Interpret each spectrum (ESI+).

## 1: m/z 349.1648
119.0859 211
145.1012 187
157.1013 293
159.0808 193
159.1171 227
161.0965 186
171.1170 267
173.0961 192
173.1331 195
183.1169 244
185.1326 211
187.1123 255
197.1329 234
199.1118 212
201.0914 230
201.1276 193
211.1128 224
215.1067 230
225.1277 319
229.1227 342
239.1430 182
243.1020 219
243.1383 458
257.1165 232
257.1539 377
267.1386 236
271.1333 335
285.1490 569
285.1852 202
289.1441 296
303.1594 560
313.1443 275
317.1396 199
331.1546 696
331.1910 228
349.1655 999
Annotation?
The ion is C19H25O6+. RT 403 s.

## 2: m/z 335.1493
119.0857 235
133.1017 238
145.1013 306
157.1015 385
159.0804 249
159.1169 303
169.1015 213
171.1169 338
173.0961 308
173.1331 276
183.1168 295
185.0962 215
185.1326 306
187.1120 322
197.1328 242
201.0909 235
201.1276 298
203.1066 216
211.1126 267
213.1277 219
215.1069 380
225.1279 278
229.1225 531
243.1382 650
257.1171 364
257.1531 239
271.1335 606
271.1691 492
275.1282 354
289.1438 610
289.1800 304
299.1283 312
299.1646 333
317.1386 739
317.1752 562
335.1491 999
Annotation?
The ion is C18H23O6+. RT 398 s.

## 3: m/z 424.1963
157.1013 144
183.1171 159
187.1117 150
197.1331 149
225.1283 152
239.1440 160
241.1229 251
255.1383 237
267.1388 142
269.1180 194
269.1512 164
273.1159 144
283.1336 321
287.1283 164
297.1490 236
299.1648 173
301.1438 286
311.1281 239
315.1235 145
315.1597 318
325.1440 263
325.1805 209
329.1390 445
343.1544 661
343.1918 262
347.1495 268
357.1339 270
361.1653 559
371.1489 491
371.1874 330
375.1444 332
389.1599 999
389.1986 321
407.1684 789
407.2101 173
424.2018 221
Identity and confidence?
Fragment formulas: 389.1599 C21H25O7+, 375.1444 C20H23O7+, 361.1653 C20H25O6+, 343.1544 C20H23O5+, 329.1390 C19H21O5+, 283.1336 C18H19O3+. Likely formula C21H26O8 ([M+NH4]+, ion C21H30NO8+). RT 392 s.

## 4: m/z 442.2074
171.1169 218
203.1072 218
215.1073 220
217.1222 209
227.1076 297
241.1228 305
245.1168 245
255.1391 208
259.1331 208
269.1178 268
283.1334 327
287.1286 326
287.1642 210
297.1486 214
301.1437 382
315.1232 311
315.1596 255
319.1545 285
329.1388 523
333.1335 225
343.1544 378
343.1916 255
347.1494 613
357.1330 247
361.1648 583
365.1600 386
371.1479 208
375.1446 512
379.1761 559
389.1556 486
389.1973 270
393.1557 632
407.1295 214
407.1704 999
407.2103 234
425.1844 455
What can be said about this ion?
Assigned ions: 407.1704 C21H27O8+, 393.1557 C20H25O8+, 361.1648 C20H25O6+, 347.1494 C19H23O6+. Likely formula C21H28O9 ([M+NH4]+, ion C21H32NO9+). RT 397 s.

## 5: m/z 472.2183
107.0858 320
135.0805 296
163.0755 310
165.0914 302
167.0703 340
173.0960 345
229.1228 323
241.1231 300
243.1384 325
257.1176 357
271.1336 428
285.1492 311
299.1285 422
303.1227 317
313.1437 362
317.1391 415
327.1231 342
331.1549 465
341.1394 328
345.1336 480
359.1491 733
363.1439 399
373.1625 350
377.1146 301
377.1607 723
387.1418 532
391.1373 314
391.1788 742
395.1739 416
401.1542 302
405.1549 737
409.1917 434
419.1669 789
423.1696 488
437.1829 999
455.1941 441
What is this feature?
Fragment formulas: 437.1829 C22H29O9+, 405.1549 C21H25O8+, 377.1607 C20H25O7+. Likely formula C22H30O10 ([M+NH4]+, ion C22H34NO10+). RT 393 s.

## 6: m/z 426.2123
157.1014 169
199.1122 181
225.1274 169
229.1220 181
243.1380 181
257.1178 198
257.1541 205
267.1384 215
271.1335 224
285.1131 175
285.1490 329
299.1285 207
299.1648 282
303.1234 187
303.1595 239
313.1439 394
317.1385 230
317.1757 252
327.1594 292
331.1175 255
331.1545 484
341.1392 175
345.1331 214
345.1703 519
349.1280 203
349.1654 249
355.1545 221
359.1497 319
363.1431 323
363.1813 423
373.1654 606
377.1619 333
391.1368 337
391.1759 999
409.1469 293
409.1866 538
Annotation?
Likely formula C21H28O8 ([M+NH4]+, ion C21H32NO8+). RT 391 s.

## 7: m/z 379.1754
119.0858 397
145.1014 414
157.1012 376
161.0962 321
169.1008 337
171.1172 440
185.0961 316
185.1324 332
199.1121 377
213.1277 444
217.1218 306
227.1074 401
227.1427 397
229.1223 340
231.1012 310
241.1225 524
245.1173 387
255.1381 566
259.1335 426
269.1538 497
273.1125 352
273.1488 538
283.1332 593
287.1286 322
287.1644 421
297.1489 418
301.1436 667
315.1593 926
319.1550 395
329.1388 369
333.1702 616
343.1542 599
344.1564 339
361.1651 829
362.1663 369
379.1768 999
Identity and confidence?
Likely formula C20H26O7 ([M+H]+, ion C20H27O7+). RT 396 s.

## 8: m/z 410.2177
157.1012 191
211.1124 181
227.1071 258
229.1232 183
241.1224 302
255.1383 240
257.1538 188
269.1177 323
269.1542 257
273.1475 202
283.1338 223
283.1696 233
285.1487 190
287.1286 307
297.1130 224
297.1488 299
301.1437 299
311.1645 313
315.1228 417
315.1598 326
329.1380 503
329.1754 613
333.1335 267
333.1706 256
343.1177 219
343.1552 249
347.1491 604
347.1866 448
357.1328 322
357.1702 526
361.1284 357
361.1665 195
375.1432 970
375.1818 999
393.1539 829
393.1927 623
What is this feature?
Likely formula C21H28O7 ([M+NH4]+, ion C21H32NO7+). RT 395 s.

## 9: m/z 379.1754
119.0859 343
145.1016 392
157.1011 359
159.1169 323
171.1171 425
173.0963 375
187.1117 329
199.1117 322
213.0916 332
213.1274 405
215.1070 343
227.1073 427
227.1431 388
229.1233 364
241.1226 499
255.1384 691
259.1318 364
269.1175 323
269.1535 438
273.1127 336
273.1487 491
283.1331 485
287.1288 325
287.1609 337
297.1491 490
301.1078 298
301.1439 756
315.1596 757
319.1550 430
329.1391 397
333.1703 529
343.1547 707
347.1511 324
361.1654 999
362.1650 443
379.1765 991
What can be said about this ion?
The ion is C20H27O7+. RT 402 s.

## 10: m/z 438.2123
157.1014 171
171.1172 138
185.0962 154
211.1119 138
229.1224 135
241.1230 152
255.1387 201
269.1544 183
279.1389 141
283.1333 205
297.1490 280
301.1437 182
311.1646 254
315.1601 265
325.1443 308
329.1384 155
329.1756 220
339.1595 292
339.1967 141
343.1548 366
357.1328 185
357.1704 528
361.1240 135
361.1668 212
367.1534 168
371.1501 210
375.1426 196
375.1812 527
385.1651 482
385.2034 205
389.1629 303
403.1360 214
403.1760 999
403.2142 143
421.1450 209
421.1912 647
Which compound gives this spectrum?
Likely formula C22H28O8 ([M+NH4]+, ion C22H32NO8+). RT 394 s.

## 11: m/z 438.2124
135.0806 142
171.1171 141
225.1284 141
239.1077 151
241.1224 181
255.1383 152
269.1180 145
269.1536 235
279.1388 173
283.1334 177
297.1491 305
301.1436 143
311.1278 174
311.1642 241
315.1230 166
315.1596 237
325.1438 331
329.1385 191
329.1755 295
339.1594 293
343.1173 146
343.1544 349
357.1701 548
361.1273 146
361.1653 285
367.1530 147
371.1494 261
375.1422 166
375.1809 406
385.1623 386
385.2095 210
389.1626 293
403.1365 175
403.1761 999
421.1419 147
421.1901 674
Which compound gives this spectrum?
Main product ions: 403.1761 C22H27O7+, 375.1809 C21H27O6+, 357.1701 C21H25O5+, 343.1544 C20H23O5+. Likely formula C22H28O8 ([M+NH4]+, ion C22H32NO8+). RT 400 s.

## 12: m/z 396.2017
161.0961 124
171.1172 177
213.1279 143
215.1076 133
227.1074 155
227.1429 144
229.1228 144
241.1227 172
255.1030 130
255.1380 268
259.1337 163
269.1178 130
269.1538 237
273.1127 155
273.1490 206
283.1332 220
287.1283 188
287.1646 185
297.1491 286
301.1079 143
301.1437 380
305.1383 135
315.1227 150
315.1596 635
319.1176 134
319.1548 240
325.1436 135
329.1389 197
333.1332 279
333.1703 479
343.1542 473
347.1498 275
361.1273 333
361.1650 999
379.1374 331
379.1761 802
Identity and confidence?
Likely formula C20H26O7 ([M+NH4]+, ion C20H30NO7+). RT 391 s.

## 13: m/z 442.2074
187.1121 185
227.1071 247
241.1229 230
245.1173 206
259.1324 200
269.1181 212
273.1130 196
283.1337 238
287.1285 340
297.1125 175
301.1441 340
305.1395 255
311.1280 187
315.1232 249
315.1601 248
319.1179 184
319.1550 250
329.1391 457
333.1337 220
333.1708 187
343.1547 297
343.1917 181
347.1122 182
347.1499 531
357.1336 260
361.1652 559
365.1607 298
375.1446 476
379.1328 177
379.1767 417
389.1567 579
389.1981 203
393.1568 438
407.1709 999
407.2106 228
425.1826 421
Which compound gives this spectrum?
Likely formula C21H28O9 ([M+NH4]+, ion C21H32NO9+). RT 390 s.

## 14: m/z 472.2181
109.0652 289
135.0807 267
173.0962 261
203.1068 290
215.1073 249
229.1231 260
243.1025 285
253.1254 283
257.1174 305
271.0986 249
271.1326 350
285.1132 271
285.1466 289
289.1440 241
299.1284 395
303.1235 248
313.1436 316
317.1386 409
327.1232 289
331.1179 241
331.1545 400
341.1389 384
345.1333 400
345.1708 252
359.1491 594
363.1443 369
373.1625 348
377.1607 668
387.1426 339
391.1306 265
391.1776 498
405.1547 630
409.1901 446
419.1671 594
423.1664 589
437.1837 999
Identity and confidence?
Likely formula C22H30O10 ([M+NH4]+, ion C22H34NO10+). RT 399 s.

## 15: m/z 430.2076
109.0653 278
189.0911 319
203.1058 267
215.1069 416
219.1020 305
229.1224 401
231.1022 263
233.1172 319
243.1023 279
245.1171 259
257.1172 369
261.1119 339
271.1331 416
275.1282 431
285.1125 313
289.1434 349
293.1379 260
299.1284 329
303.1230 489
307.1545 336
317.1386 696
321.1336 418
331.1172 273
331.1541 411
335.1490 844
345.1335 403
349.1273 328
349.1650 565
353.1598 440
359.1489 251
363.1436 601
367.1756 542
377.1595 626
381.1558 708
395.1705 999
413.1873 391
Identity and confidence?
Likely formula C20H28O9 ([M+NH4]+, ion C20H32NO9+). RT 397 s.

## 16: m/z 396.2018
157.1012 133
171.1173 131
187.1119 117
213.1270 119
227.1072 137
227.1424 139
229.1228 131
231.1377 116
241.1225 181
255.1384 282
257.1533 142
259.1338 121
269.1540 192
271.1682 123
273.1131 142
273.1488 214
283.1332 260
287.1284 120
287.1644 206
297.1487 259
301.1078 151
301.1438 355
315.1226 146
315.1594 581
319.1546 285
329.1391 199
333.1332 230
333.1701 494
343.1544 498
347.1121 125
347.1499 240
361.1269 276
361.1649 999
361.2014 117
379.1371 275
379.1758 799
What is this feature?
Likely formula C20H26O7 ([M+NH4]+, ion C20H30NO7+). RT 402 s.

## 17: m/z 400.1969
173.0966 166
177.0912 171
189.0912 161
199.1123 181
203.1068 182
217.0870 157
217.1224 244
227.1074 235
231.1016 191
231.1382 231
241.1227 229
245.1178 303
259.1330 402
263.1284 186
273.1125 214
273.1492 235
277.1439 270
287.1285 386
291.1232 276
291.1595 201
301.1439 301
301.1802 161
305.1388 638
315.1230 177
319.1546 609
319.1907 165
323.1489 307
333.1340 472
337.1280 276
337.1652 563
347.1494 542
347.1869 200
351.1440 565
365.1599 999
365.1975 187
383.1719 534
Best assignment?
Fragments: 365.1599 C19H25O7+, 337.1652 C18H25O6+, 319.1546 C18H23O5+, 305.1388 C17H21O5+. Likely formula C19H26O8 ([M+NH4]+, ion C19H30NO8+). RT 403 s.

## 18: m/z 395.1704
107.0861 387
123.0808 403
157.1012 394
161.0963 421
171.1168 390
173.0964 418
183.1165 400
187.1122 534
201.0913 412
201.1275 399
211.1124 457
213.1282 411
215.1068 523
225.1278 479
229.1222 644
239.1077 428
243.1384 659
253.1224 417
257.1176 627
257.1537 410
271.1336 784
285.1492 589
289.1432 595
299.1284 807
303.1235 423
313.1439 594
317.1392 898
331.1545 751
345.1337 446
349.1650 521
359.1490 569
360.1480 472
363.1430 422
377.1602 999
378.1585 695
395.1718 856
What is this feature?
Likely formula C20H26O8 ([M+H]+, ion C20H27O8+). RT 392 s.

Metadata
Source given for the study: environmental samples
Mass spectrometer: Q Exactive
Preparation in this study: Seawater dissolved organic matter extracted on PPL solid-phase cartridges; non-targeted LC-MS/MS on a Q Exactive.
Extract: PPL solid-phase extraction
Setting: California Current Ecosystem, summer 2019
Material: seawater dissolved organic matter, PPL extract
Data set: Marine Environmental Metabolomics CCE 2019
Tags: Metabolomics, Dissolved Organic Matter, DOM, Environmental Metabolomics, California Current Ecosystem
